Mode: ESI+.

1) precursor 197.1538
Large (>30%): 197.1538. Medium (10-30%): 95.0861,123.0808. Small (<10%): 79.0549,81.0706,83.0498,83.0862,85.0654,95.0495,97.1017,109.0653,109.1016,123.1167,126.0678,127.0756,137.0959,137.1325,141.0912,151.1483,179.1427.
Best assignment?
The ion is C12H21O2+. Confidence 1.00. RT = 5.3 min.
Peak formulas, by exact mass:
- m/z 79.0549 C6H7+
- m/z 81.0706 C6H9+
- m/z 83.0498 C5H7O+
- m/z 83.0862 C6H11+
- m/z 85.0654 C5H9O+
- m/z 95.0861 C7H11+
- m/z 97.1017 C7H13+
- m/z 109.0653 C7H9O+ (C5H12O lost)
- m/z 109.1016 C8H13+ (C4H8O2 lost)
- m/z 123.0808 C8H11O+ (C4H10O lost)
- m/z 127.0756 C7H11O2+ (C5H10 lost)
- m/z 137.0959 C9H13O+ (C3H8O lost)
- m/z 141.0912 C8H13O2+ (C4H8 lost)
- m/z 151.1483 C11H19+ (CH2O2 lost)
- m/z 197.1538 C12H21O2+ precursor

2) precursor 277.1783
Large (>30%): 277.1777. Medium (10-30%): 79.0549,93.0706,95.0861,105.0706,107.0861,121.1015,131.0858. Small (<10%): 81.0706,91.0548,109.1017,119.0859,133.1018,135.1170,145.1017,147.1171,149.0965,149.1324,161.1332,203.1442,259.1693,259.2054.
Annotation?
The ion is C15H26NaO3+. Another ion of the same compound would help confirm this. Confidence 0.92. RT = 5.4 min.
Peak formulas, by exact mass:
- m/z 79.0549 C6H7+
- m/z 81.0706 C6H9+
- m/z 91.0548 C7H7+
- m/z 93.0706 C7H9+
- m/z 95.0861 C7H11+
- m/z 105.0706 C8H9+
- m/z 107.0861 C8H11+
- m/z 109.1017 C8H13+
- m/z 119.0859 C9H11+
- m/z 121.1015 C9H13+
- m/z 131.0858 C10H11+
- m/z 133.1018 C10H13+
- m/z 135.1170 C10H15+
- m/z 145.1017 C11H13+
- m/z 147.1171 C11H15+
- m/z 149.0965 C10H13O+
- m/z 149.1324 C11H17+
- m/z 161.1332 C12H17+
- m/z 203.1442 C14H19O+ (CH7NaO2 lost)
- m/z 277.1777 C15H26NaO3+ precursor

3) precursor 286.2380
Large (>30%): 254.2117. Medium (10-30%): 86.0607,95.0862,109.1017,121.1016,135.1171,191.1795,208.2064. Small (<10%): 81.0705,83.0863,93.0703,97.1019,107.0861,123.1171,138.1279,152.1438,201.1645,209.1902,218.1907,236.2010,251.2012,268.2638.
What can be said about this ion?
The ion is C16H32NO3+. Confidence 1.00. RT = 5.6 min.
Peak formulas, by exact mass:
- m/z 81.0705 C6H9+
- m/z 83.0863 C6H11+
- m/z 86.0607 C4H8NO+
- m/z 93.0703 C7H9+
- m/z 95.0862 C7H11+
- m/z 97.1019 C7H13+
- m/z 107.0861 C8H11+
- m/z 109.1017 C8H13+
- m/z 121.1016 C9H13+
- m/z 135.1171 C10H15+
- m/z 138.1279 C9H16N+
- m/z 152.1438 C10H18N+
- m/z 191.1795 C14H23+ (C2H9NO3 lost)
- m/z 208.2064 C14H26N+ (C2H6O3 lost)
- m/z 209.1902 C14H25O+ (C2H7NO2 lost)
- m/z 218.1907 C15H24N+ (CH8O3 lost)
- m/z 236.2010 C15H26NO+ (CH6O2 lost)
- m/z 254.2117 C15H28NO2+ (CH4O lost)

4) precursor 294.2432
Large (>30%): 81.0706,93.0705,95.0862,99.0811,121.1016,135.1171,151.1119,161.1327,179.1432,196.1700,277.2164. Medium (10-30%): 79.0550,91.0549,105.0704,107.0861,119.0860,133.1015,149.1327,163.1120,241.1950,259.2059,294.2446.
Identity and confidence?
The ion is C18H32NO2+. Confidence 0.99. RT = 5.6 min.
Peak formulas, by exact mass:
- m/z 79.0550 C6H7+
- m/z 81.0706 C6H9+
- m/z 91.0549 C7H7+
- m/z 93.0705 C7H9+
- m/z 95.0862 C7H11+
- m/z 99.0811 C6H11O+
- m/z 105.0704 C8H9+
- m/z 107.0861 C8H11+
- m/z 119.0860 C9H11+
- m/z 121.1016 C9H13+
- m/z 133.1015 C10H13+
- m/z 135.1171 C10H15+
- m/z 149.1327 C11H17+
- m/z 151.1119 C10H15O+
- m/z 161.1327 C12H17+
- m/z 163.1120 C11H15O+
- m/z 179.1432 C12H19O+
- m/z 196.1700 C12H22NO+ (C6H10O lost)
- m/z 259.2059 C18H27O+ (H2O + NH3 lost)
- m/z 277.2164 C18H29O2+ (NH3 lost)
- m/z 294.2446 C18H32NO2+ precursor

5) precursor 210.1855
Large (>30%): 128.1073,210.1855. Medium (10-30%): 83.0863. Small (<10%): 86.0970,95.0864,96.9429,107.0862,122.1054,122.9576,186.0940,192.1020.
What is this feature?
The ion is C13H24NO+. Confidence 1.00. RT = 5.5 min.
Peak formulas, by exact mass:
- m/z 83.0863 C6H11+
- m/z 86.0970 C5H12N+
- m/z 128.1073 C7H14NO+ (C6H10 lost)
- m/z 210.1855 C13H24NO+ precursor

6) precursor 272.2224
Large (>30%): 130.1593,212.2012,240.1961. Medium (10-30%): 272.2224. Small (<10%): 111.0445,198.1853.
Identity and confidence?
The ion is C15H30NO3+. Class: Fatty Acyls. Confidence 1.00. RT = 5.5 min.
Peak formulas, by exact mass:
- m/z 111.0445 C6H7O2+
- m/z 130.1593 C8H20N+
- m/z 212.2012 C13H26NO+ (C2H4O2 lost)
- m/z 240.1961 C14H26NO2+ (CH4O lost)
- m/z 272.2224 C15H30NO3+ precursor

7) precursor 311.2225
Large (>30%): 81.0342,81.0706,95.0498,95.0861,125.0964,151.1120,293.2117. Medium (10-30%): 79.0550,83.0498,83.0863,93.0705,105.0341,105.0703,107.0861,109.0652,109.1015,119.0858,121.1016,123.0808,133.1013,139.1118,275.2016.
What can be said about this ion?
The ion is C18H31O4+. Confidence 1.00. RT = 5.7 min.
Peak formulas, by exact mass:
- m/z 79.0550 C6H7+
- m/z 81.0342 C5H5O+
- m/z 81.0706 C6H9+
- m/z 83.0498 C5H7O+
- m/z 83.0863 C6H11+
- m/z 93.0705 C7H9+
- m/z 95.0498 C6H7O+
- m/z 95.0861 C7H11+
- m/z 105.0341 C7H5O+
- m/z 105.0703 C8H9+
- m/z 107.0861 C8H11+
- m/z 109.0652 C7H9O+
- m/z 109.1015 C8H13+
- m/z 119.0858 C9H11+
- m/z 121.1016 C9H13+
- m/z 123.0808 C8H11O+
- m/z 125.0964 C8H13O+
- m/z 133.1013 C10H13+
- m/z 139.1118 C9H15O+
- m/z 151.1120 C10H15O+
- m/z 275.2016 C18H27O2+ (2 H2O lost)
- m/z 293.2117 C18H29O3+ (H2O lost)

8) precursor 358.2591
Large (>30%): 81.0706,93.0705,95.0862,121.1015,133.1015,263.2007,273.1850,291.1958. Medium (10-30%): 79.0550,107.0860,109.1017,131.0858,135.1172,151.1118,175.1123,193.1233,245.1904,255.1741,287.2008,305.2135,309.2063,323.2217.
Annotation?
Likely formula C19H32O5 ([M+NH4]+, ion C19H36NO5+). Class: Fatty Acyls. Confidence 0.99. RT = 5.6 min.
Peak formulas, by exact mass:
- m/z 79.0550 C6H7+
- m/z 81.0706 C6H9+
- m/z 93.0705 C7H9+
- m/z 95.0862 C7H11+
- m/z 107.0860 C8H11+
- m/z 109.1017 C8H13+
- m/z 121.1015 C9H13+
- m/z 131.0858 C10H11+
- m/z 133.1015 C10H13+
- m/z 135.1172 C10H15+
- m/z 151.1118 C10H15O+
- m/z 175.1123 C12H15O+
- m/z 193.1233 C12H17O2+
- m/z 245.1904 C17H25O+
- m/z 263.2007 C17H27O2+ (C2H9NO3 lost)
- m/z 273.1850 C18H25O2+ (CH11NO3 lost)
- m/z 287.2008 C19H27O2+ (H9NO3 lost)
- m/z 291.1958 C18H27O3+ (CH9NO2 lost)
- m/z 305.2135 C19H29O3+ (2 H2O + NH3 lost)
- m/z 309.2063 C18H29O4+ (CH7NO lost)
- m/z 323.2217 C19H31O4+ (H2O + NH3 lost)

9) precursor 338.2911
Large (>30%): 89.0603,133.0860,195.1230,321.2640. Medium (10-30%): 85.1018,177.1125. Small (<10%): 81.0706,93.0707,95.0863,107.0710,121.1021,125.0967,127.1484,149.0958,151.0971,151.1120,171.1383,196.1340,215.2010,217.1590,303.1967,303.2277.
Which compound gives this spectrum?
Likely formula C17H36O5 ([M+NH4]+, ion C17H40NO5+). Class: Organooxygen compounds. Confidence 0.99. RT = 5.7 min.
Peak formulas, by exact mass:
- m/z 85.1018 C6H13+
- m/z 107.0710 C4H11O3+
- m/z 151.0971 C6H15O4+
- m/z 195.1230 C8H19O5+
- m/z 321.2640 C17H37O5+ (NH3 lost)
Chance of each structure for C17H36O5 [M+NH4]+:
- 2-[2-[2-(2-nonoxyethoxy)ethoxy]ethoxy]ethanol, CCCCCCCCCOCCOCCOCCOCCO (0.34)
- 2-[2-[2-[2-(7-methyloctoxy)ethoxy]ethoxy]ethoxy]ethanol, CC(C)CCCCCCOCCOCCOCCOCCO (0.06)
- something else (0.60)

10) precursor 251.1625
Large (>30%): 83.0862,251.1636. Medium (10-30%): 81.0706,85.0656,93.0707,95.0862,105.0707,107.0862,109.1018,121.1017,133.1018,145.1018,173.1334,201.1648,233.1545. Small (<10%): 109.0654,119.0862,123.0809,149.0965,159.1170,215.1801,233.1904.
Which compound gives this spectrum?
Likely formula C13H24O3 ([M+Na]+, ion C13H24NaO3+). Another ion of the same compound would help confirm this. Confidence 0.92. RT = 5.7 min.
Peak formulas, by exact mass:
- m/z 81.0706 C6H9+
- m/z 83.0862 C6H11+
- m/z 85.0656 C5H9O+
- m/z 93.0707 C7H9+
- m/z 95.0862 C7H11+
- m/z 105.0707 C8H9+
- m/z 107.0862 C8H11+
- m/z 109.0654 C7H9O+
- m/z 109.1018 C8H13+
- m/z 119.0862 C9H11+
- m/z 121.1017 C9H13+
- m/z 123.0809 C8H11O+
- m/z 133.1018 C10H13+
- m/z 145.1018 C11H13+
- m/z 149.0965 C10H13O+
- m/z 159.1170 C12H15+ (CH9NaO3 lost)
- m/z 173.1334 C13H17+ (H7NaO3 lost)
- m/z 251.1636 C13H24NaO3+ precursor

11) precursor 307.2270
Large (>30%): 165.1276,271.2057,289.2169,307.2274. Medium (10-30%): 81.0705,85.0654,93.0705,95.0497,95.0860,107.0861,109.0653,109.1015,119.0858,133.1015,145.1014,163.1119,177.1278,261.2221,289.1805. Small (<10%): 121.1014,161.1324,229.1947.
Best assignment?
The ion is C19H31O3+. Confidence 1.00. RT = 5.4 min.
Peak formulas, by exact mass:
- m/z 81.0705 C6H9+
- m/z 85.0654 C5H9O+
- m/z 93.0705 C7H9+
- m/z 95.0497 C6H7O+
- m/z 95.0860 C7H11+
- m/z 107.0861 C8H11+
- m/z 109.0653 C7H9O+
- m/z 109.1015 C8H13+
- m/z 119.0858 C9H11+
- m/z 121.1014 C9H13+
- m/z 133.1015 C10H13+
- m/z 145.1014 C11H13+
- m/z 161.1324 C12H17+
- m/z 163.1119 C11H15O+
- m/z 165.1276 C11H17O+
- m/z 177.1278 C12H17O+
- m/z 261.2221 C18H29O+ (CH2O2 lost)
- m/z 271.2057 C19H27O+ (2 H2O lost)
- m/z 289.2169 C19H29O2+ (H2O lost)
- m/z 307.2274 C19H31O3+ precursor
Chance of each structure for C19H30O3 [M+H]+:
- 9-(3-methyl-5-pentylfuran-2-yl)non-8-enoic acid, CCCCCc1cc(C)c(C=CCCCCCCC(=O)O)o1 (0.17)
- something else (0.83)

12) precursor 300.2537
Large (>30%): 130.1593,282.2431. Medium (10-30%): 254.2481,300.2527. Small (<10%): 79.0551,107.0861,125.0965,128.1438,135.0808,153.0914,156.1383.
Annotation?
Likely formula C17H33NO3 ([M+H]+, ion C17H34NO3+). Class: Fatty Acyls. Confidence 0.98. RT = 5.4 min.
Peak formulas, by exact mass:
- m/z 107.0861 C8H11+
- m/z 125.0965 C8H13O+
- m/z 128.1438 C8H18N+
- m/z 130.1593 C8H20N+
- m/z 153.0914 C9H13O2+
- m/z 254.2481 C16H32NO+ (CH2O2 lost)
- m/z 282.2431 C17H32NO2+ (H2O lost)
- m/z 300.2527 C17H34NO3+ precursor
Chance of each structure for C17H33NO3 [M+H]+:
- 9-(octylamino)-9-oxononanoic acid, CCCCCCCCNC(=O)CCCCCCCC(=O)O (0.30)
- CCCCN(CCCC)C(=O)CCCCCCCC(=O)O (in silico) (0.09)
- something else (0.61)

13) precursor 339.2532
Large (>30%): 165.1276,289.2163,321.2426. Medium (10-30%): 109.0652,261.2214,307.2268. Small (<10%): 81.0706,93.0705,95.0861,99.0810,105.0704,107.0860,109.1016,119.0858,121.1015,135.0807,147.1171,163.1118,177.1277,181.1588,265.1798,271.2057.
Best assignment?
Likely formula C20H34O4 ([M+H]+, ion C20H35O4+). Confidence 0.99. RT = 5.8 min.
Peak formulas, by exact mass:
- m/z 81.0706 C6H9+
- m/z 93.0705 C7H9+
- m/z 95.0861 C7H11+
- m/z 99.0810 C6H11O+
- m/z 105.0704 C8H9+
- m/z 107.0860 C8H11+
- m/z 109.0652 C7H9O+
- m/z 109.1016 C8H13+
- m/z 119.0858 C9H11+
- m/z 121.1015 C9H13+
- m/z 135.0807 C9H11O+
- m/z 147.1171 C11H15+
- m/z 163.1118 C11H15O+
- m/z 165.1276 C11H17O+
- m/z 177.1277 C12H17O+
- m/z 181.1588 C12H21O+
- m/z 261.2214 C18H29O+ (C2H6O3 lost)
- m/z 271.2057 C19H27O+ (CH8O3 lost)
- m/z 289.2163 C19H29O2+ (CH6O2 lost)
- m/z 307.2268 C19H31O3+ (CH4O lost)
- m/z 321.2426 C20H33O3+ (H2O lost)

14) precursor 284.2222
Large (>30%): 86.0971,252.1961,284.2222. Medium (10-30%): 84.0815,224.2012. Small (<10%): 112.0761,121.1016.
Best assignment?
Likely formula C16H29NO3 ([M+H]+, ion C16H30NO3+). Confidence 0.94. RT = 5.3 min.
Peak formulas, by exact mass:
- m/z 84.0815 C5H10N+
- m/z 86.0971 C5H12N+
- m/z 112.0761 C6H10NO+
- m/z 224.2012 C14H26NO+ (C2H4O2 lost)
- m/z 252.1961 C15H26NO2+ (CH4O lost)
- m/z 284.2222 C16H30NO3+ precursor
Chance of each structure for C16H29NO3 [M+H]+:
- O=C(O)CCCCCCCCCC(=O)N1CCCCC1 (in silico) (0.16)
- something else (0.84)

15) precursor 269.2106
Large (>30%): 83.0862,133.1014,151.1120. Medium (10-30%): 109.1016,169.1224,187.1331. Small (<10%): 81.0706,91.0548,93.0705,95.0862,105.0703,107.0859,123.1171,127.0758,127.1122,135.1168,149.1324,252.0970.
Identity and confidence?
The ion is C16H29O3+. Confidence 0.99. RT = 5.7 min.
Peak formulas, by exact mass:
- m/z 81.0706 C6H9+
- m/z 83.0862 C6H11+
- m/z 93.0705 C7H9+
- m/z 107.0859 C8H11+
- m/z 109.1016 C8H13+
- m/z 123.1171 C9H15+
- m/z 133.1014 C10H13+
- m/z 151.1120 C10H15O+
- m/z 169.1224 C10H17O2+
- m/z 187.1331 C10H19O3+ (C6H10 lost)

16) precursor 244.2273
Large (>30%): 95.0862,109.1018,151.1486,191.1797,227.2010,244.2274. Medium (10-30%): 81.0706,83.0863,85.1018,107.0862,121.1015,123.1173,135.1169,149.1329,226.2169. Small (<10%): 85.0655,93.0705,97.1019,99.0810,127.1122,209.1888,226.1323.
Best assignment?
The ion is C14H30NO2+. Confidence 1.00. RT = 5.4 min.
Peak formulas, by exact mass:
- m/z 81.0706 C6H9+
- m/z 83.0863 C6H11+
- m/z 85.0655 C5H9O+
- m/z 85.1018 C6H13+
- m/z 93.0705 C7H9+
- m/z 95.0862 C7H11+
- m/z 97.1019 C7H13+
- m/z 99.0810 C6H11O+
- m/z 107.0862 C8H11+
- m/z 109.1018 C8H13+
- m/z 121.1015 C9H13+
- m/z 123.1173 C9H15+
- m/z 127.1122 C8H15O+
- m/z 149.1329 C11H17+ (C3H13NO2 lost)
- m/z 151.1486 C11H19+ (C3H11NO2 lost)
- m/z 191.1797 C14H23+ (2 H2O + NH3 lost)
- m/z 226.2169 C14H28NO+ (H2O lost)
- m/z 227.2010 C14H27O2+ (NH3 lost)
- m/z 244.2274 C14H30NO2+ precursor

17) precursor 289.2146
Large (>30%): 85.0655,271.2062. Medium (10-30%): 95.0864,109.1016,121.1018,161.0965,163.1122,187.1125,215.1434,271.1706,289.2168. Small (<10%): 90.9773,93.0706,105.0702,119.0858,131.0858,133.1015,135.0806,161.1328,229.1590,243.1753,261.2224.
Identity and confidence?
The ion is C19H29O2+. Confidence 1.00. RT = 5.6 min.
Peak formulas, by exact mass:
- m/z 85.0655 C5H9O+
- m/z 93.0706 C7H9+
- m/z 95.0864 C7H11+
- m/z 105.0702 C8H9+
- m/z 109.1016 C8H13+
- m/z 119.0858 C9H11+
- m/z 121.1018 C9H13+
- m/z 131.0858 C10H11+
- m/z 133.1015 C10H13+
- m/z 135.0806 C9H11O+
- m/z 161.0965 C11H13O+
- m/z 161.1328 C12H17+
- m/z 163.1122 C11H15O+
- m/z 187.1125 C13H15O+
- m/z 215.1434 C15H19O+ (C4H10O lost)
- m/z 229.1590 C16H21O+ (C3H8O lost)
- m/z 243.1753 C17H23O+ (C2H6O lost)
- m/z 261.2224 C18H29O+ (CO lost)
- m/z 271.2062 C19H27O+ (H2O lost)
- m/z 289.2168 C19H29O2+ precursor

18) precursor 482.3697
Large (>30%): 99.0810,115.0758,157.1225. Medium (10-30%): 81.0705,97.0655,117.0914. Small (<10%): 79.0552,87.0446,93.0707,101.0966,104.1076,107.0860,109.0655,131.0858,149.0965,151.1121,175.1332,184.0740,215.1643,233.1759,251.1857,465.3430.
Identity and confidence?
Likely formula C24H48O8 ([M+NH4]+, ion C24H52NO8+). Confidence 0.97. RT = 5.4 min.
Peak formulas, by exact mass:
- m/z 81.0705 C6H9+
- m/z 97.0655 C6H9O+
- m/z 99.0810 C6H11O+
- m/z 101.0966 C6H13O+
- m/z 115.0758 C6H11O2+
- m/z 117.0914 C6H13O2+
- m/z 157.1225 C9H17O2+
- m/z 175.1332 C9H19O3+
- m/z 215.1643 C12H23O3+
- m/z 465.3430 C24H49O8+ (NH3 lost)
Chance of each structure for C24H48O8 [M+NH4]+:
- C=CCOCC(C)OCC(C)OCC(C)OCC(C)OCC(C)OCC(C)OCC(C)O (in silico) (0.16)
- 1,5,9,13,17,21,25,29-octaoxacyclodotriacontane, C1COCCCOCCCOCCCOCCCOCCCOCCCOCCCOC1 (0.05)
- CCC(C)(C)C(=O)OCCCOCCCOCCCOCCCOCCCOCCCO (0.05)
- something else (0.74)

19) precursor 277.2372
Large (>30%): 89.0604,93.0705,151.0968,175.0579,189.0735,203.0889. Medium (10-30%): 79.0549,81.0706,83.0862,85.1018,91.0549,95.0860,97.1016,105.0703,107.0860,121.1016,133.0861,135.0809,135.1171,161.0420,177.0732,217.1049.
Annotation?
Likely formula C15H32O4 ([M+H]+, ion C15H33O4+). Confidence 0.97. RT = 5.7 min.
Peak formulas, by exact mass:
- m/z 79.0549 C6H7+
- m/z 81.0706 C6H9+
- m/z 83.0862 C6H11+
- m/z 85.1018 C6H13+
- m/z 91.0549 C7H7+
- m/z 93.0705 C7H9+
- m/z 95.0860 C7H11+
- m/z 97.1016 C7H13+
- m/z 105.0703 C8H9+
- m/z 107.0860 C8H11+
- m/z 121.1016 C9H13+
- m/z 135.1171 C10H15+
- m/z 151.0968 C6H15O4+
Chance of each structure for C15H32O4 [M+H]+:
- 2-[2-(2-nonoxyethoxy)ethoxy]ethanol, CCCCCCCCCOCCOCCOCCO (0.16)
- something else (0.84)

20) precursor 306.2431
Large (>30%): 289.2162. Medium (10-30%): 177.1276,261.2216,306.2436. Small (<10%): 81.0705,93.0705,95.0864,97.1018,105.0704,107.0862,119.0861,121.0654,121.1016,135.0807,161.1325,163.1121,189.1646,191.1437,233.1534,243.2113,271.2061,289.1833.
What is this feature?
The ion is C19H32NO2+. Confidence 0.97. RT = 5.5 min.
Peak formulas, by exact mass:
- m/z 81.0705 C6H9+
- m/z 93.0705 C7H9+
- m/z 95.0864 C7H11+
- m/z 105.0704 C8H9+
- m/z 107.0862 C8H11+
- m/z 119.0861 C9H11+
- m/z 121.0654 C8H9O+
- m/z 135.0807 C9H11O+
- m/z 161.1325 C12H17+
- m/z 163.1121 C11H15O+
- m/z 177.1276 C12H17O+
- m/z 261.2216 C18H29O+ (CH3NO lost)
- m/z 271.2061 C19H27O+ (H2O + NH3 lost)
- m/z 289.2162 C19H29O2+ (NH3 lost)
- m/z 306.2436 C19H32NO2+ precursor

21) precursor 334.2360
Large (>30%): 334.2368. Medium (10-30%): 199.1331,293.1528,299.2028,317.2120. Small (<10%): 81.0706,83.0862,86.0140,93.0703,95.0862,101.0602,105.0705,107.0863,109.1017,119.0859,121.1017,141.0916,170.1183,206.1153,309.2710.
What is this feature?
The ion is C18H33NNaO3+. Another ion of the same compound would help confirm this. Confidence 0.93. RT = 5.7 min.
Peak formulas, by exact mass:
- m/z 81.0706 C6H9+
- m/z 83.0862 C6H11+
- m/z 93.0703 C7H9+
- m/z 95.0862 C7H11+
- m/z 101.0602 C5H9O2+
- m/z 105.0705 C8H9+
- m/z 107.0863 C8H11+
- m/z 109.1017 C8H13+
- m/z 119.0859 C9H11+
- m/z 121.1017 C9H13+
- m/z 141.0916 C8H13O2+
- m/z 170.1183 C9H16NO2+
- m/z 199.1331 C11H19O3+
- m/z 206.1153 C10H17NNaO2+
- m/z 334.2368 C18H33NNaO3+ precursor

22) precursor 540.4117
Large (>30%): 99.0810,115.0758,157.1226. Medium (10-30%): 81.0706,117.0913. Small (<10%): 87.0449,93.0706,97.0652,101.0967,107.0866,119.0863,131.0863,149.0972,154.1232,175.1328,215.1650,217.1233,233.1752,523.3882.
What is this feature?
Likely formula C27H54O9 ([M+NH4]+, ion C27H58NO9+). Class: Organooxygen compounds. Confidence 0.96. RT = 5.7 min.
Peak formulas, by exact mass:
- m/z 81.0706 C6H9+
- m/z 97.0652 C6H9O+
- m/z 99.0810 C6H11O+
- m/z 101.0967 C6H13O+
- m/z 115.0758 C6H11O2+
- m/z 117.0913 C6H13O2+
- m/z 157.1226 C9H17O2+
- m/z 175.1328 C9H19O3+
- m/z 215.1650 C12H23O3+
Chance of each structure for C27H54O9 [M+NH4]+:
- C=CCOCC(C)OCC(C)OCC(C)OCC(C)OCC(C)OCC(C)OCC(C)OCC(C)O (in silico) (0.20)
- something else (0.80)

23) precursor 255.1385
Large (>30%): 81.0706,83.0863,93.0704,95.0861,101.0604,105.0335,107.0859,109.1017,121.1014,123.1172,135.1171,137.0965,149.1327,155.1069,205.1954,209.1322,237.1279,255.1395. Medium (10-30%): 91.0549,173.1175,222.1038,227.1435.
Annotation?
The ion is C17H19O2+. Confidence 1.00. RT = 5.6 min.
Peak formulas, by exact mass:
- m/z 81.0706 C6H9+
- m/z 83.0863 C6H11+
- m/z 91.0549 C7H7+
- m/z 93.0704 C7H9+
- m/z 95.0861 C7H11+
- m/z 101.0604 C5H9O2+
- m/z 105.0335 C7H5O+
- m/z 107.0859 C8H11+
- m/z 109.1017 C8H13+
- m/z 121.1014 C9H13+
- m/z 123.1172 C9H15+
- m/z 135.1171 C10H15+
- m/z 137.0965 C9H13O+
- m/z 155.1069 C9H15O2+
- m/z 227.1435 C16H19O+ (CO lost)
- m/z 237.1279 C17H17O+ (H2O lost)
- m/z 255.1395 C17H19O2+ precursor

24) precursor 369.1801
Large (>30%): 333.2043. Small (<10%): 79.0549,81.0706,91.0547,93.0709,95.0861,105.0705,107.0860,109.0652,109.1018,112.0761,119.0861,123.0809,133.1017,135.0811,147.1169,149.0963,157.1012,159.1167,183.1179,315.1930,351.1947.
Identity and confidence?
Likely formula C18H31ClO4 ([M+Na]+, ion C18H31ClNaO4+). Confidence 0.94. RT = 5.5 min.
Peak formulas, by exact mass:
- m/z 79.0549 C6H7+
- m/z 81.0706 C6H9+
- m/z 91.0547 C7H7+
- m/z 93.0709 C7H9+
- m/z 95.0861 C7H11+
- m/z 105.0705 C8H9+
- m/z 107.0860 C8H11+
- m/z 109.0652 C7H9O+
- m/z 109.1018 C8H13+
- m/z 119.0861 C9H11+
- m/z 123.0809 C8H11O+
- m/z 133.1017 C10H13+
- m/z 147.1169 C11H15+
- m/z 149.0963 C10H13O+
- m/z 159.1167 C12H15+
- m/z 333.2043 C18H30NaO4+ (HCl lost)

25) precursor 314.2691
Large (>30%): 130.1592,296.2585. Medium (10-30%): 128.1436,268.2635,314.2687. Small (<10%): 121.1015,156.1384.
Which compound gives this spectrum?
Likely formula C18H35NO3 ([M+H]+, ion C18H36NO3+). Class: Fatty Acyls. Confidence 0.99. RT = 5.7 min.
Peak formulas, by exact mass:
- m/z 121.1015 C9H13+
- m/z 128.1436 C8H18N+
- m/z 130.1592 C8H20N+
- m/z 268.2635 C17H34NO+ (CH2O2 lost)
- m/z 296.2585 C18H34NO2+ (H2O lost)
- m/z 314.2687 C18H36NO3+ precursor
Chance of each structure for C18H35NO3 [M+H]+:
- CCCCN(CCCC)C(=O)CCCCCCCCC(=O)O (in silico) (0.16)
- 10-(octylamino)-10-oxodecanoic acid, CCCCCCCCNC(=O)CCCCCCCCC(=O)O (0.11)
- something else (0.73)

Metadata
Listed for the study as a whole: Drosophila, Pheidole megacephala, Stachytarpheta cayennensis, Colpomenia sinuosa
Instrument: Q Exactive
Sample: extract: methanol (100%); latitude and longitude as deposited: 21.64 N, 158.07 W; material: seawater dissolved organic matter; method: C18 reverse phase, positive mode, Q Exactive
Study: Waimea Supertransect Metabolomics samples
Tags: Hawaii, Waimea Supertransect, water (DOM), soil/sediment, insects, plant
